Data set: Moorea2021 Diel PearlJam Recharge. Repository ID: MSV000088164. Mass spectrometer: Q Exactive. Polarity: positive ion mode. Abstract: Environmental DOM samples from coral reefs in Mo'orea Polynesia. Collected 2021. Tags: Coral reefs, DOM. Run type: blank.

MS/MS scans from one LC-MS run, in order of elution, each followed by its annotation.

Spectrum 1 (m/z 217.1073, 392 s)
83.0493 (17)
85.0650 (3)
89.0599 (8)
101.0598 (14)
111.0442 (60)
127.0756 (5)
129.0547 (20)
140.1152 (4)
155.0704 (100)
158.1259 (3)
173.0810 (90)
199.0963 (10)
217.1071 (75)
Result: The ion is C10H17O5+. Estimated probability 0.99.
Fragment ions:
  m/z 83.0493 C5H7O+ loss of C5H10O4
  m/z 89.0599 C4H9O2+ loss of C6H8O3
  m/z 101.0598 C5H9O2+ loss of C5H8O3
  m/z 111.0442 C6H7O2+ loss of C4H10O3
  m/z 127.0756 C7H11O2+ loss of C3H6O3
  m/z 129.0547 C6H9O3+ loss of C4H8O2
  m/z 155.0704 C8H11O3+ loss of C2H6O2
  m/z 173.0810 C8H13O4+ loss of C2H4O
  m/z 199.0963 C10H15O4+ loss of H2O
  m/z 217.1071 C10H17O5+ (precursor)

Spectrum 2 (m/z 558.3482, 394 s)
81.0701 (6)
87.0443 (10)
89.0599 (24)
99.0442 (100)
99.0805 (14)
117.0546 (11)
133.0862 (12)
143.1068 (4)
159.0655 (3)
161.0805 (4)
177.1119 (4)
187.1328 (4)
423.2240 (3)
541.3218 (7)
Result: C25H52NO12+; most likely C25H48O12 as [M+NH4]+. No structure assigned. Estimated probability 0.95.
Fragment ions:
  m/z 81.0701 C6H9+
  m/z 87.0443 C4H7O2+
  m/z 89.0599 C4H9O2+
  m/z 99.0442 C5H7O2+
  m/z 99.0805 C6H11O+
  m/z 117.0546 C5H9O3+
  m/z 133.0862 C6H13O3+
  m/z 187.1328 C10H19O3+
  m/z 541.3218 C25H49O12+ loss of NH3

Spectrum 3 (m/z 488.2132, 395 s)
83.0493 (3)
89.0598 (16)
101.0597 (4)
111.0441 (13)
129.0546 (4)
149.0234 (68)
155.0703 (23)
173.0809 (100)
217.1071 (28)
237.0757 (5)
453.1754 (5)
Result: C22H34NO11+; most likely C22H30O11 as [M+NH4]+. No structure assigned. Class: Carboxylic acids and derivatives. Estimated probability 0.98.
Fragment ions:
  m/z 89.0598 C4H9O2+
  m/z 111.0441 C6H7O2+
  m/z 129.0546 C6H9O3+
  m/z 149.0234 C8H5O3+
  m/z 155.0703 C8H11O3+
  m/z 173.0809 C8H13O4+
  m/z 217.1071 C10H17O5+
  m/z 237.0757 C12H13O5+
  m/z 453.1754 C22H29O10+ loss of H2O + NH3

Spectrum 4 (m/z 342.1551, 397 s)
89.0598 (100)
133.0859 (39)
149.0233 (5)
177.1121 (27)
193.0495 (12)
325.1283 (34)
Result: C16H24NO7+; most likely C16H20O7 as [M+NH4]+. No structure assigned. Class: Benzene and substituted derivatives. Estimated probability 0.97.
Fragment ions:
  m/z 89.0598 C4H9O2+
  m/z 133.0859 C6H13O3+
  m/z 149.0233 C8H5O3+ loss of C8H19NO4
  m/z 177.1121 C8H17O4+ loss of C8H7NO3
  m/z 193.0495 C10H9O4+ loss of C6H15NO3
  m/z 325.1283 C16H21O7+ loss of NH3
Ranked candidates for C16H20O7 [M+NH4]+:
  O=C1OCCOCCOCCOCCOC(=O)c2cccc1c2 25%
  O=C1OCCOCCOCCOCCOC(=O)c2ccccc21 24%
  none of these 51%

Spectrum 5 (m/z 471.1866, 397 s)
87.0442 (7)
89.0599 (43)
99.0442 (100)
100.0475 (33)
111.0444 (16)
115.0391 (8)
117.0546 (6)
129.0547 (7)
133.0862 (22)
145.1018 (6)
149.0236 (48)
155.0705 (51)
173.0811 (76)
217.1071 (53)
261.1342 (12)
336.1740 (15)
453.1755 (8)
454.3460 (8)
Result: C22H31O11+; most likely C22H30O11 as [M+H]+. No structure assigned. Class: Carboxylic acids and derivatives. Estimated probability 0.94.
Fragment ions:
  m/z 87.0442 C4H7O2+
  m/z 89.0599 C4H9O2+
  m/z 99.0442 C5H7O2+
  m/z 111.0444 C6H7O2+
  m/z 115.0391 C5H7O3+
  m/z 117.0546 C5H9O3+
  m/z 129.0547 C6H9O3+
  m/z 133.0862 C6H13O3+
  m/z 145.1018 C11H13+
  m/z 149.0236 C8H5O3+
  m/z 155.0705 C8H11O3+
  m/z 173.0811 C8H13O4+
  m/z 217.1071 C10H17O5+
  m/z 261.1342 C12H21O6+
  m/z 453.1755 C22H29O10+ loss of H2O
